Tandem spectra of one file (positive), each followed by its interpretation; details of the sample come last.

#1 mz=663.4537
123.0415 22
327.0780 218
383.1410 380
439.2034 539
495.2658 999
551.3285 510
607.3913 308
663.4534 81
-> Level 2: Tris(2,4-di-tert-butylphenyl)phosphate | C42H63O4P | [M+H]+ | CC(C)(C)c1ccc(OP(=O)(Oc2ccc(C(C)(C)C)cc2C(C)(C)C)Oc2ccc(C(C)(C)C)cc2C(C)(C)C)c(C(C)(C)C)c1. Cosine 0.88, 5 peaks. Elutes at 781 s.
Fragment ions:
383.1410 C22H24O4P+
439.2034 C26H32O4P+
495.2658 C30H40O4P+ (C12H24 lost)
551.3285 C34H48O4P+ (C8H16 lost)
607.3913 C38H56O4P+ (C4H8 lost)
663.4534 C42H64O4P+ (precursor)

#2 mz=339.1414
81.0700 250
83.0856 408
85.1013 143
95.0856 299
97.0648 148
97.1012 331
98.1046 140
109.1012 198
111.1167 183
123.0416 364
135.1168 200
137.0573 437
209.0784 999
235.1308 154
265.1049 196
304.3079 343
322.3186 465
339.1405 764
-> Likely formula C15H24O7 ([M+Na]+, ion C15H24NaO7+). (p = 0.95). Elutes at 747 s.
Fragment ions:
81.0700 C6H9+
83.0856 C6H11+
85.1013 C6H13+
95.0856 C7H11+
97.0648 C6H9O+
97.1012 C7H13+
109.1012 C8H13+
111.1167 C8H15+
123.0416 C5H8NaO2+
135.1168 C10H15+
137.0573 C6H10NaO2+
209.0784 C9H14NaO4+ (C6H10O3 lost)
235.1308 C12H20NaO3+ (C3H4O4 lost)
265.1049 C12H18NaO5+ (C3H6O2 lost)
339.1405 C15H24NaO7+ (precursor)

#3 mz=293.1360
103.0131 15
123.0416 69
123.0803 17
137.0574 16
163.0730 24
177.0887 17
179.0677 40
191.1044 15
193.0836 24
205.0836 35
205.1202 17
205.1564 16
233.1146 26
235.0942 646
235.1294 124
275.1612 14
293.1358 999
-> Likely formula C14H22O5 ([M+Na]+, ion C14H22NaO5+). (p = 0.98). Elutes at 778 s.
Fragment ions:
123.0416 C5H8NaO2+ (C9H14O3 lost)
179.0677 C8H12NaO3+ (C6H10O2 lost)
205.0836 C10H14NaO3+ (C4H8O2 lost)
235.0942 C11H16NaO4+ (C3H6O lost)
293.1358 C14H22NaO5+ (precursor)

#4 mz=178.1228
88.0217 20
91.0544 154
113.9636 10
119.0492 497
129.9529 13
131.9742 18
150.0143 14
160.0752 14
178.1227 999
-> Ion formula C11H16NO+; adduct and structure open. (p = 1.00). Elutes at 874 s.
Chance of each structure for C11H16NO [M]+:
trimethyl(phenacyl)azanium, C[N+](C)(C)CC(=O)c1ccccc1 (0.51)
something else (0.49)
Fragment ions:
91.0544 C7H7+ (C4H9NO lost)
119.0492 C8H7O+ (C3H9N lost)
178.1227 C11H16NO+ (precursor)

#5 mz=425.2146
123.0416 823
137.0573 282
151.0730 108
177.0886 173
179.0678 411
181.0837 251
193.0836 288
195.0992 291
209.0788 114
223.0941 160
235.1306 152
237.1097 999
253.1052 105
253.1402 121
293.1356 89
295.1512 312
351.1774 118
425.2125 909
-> Likely formula C20H34O8 ([M+Na]+, ion C20H34NaO8+). (p = 0.93). Elutes at 738 s.
Fragment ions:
123.0416 C5H8NaO2+
137.0573 C6H10NaO2+
151.0730 C7H12NaO2+
177.0886 C9H14NaO2+
179.0678 C8H12NaO3+
181.0837 C8H14NaO3+
193.0836 C9H14NaO3+
195.0992 C9H16NaO3+
209.0788 C9H14NaO4+
223.0941 C10H16NaO4+
235.1306 C12H20NaO3+ (C8H14O5 lost)
237.1097 C11H18NaO4+ (C9H16O4 lost)
253.1052 C11H18NaO5+ (C9H16O3 lost)
253.1402 C12H22NaO4+ (C8H12O4 lost)
293.1356 C14H22NaO5+ (C6H12O3 lost)
295.1512 C14H24NaO5+ (C6H10O3 lost)
351.1774 C17H28NaO6+ (C3H6O2 lost)
425.2125 C20H34NaO8+ (precursor)

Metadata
Source given for the study: environmental samples
MS platform: Q Exactive
Sample metadata: extract: PPL solid-phase extraction, methanol eluate; material: seawater dissolved organic matter extract; setting: dark incubation experiment; time: initial
Dataset: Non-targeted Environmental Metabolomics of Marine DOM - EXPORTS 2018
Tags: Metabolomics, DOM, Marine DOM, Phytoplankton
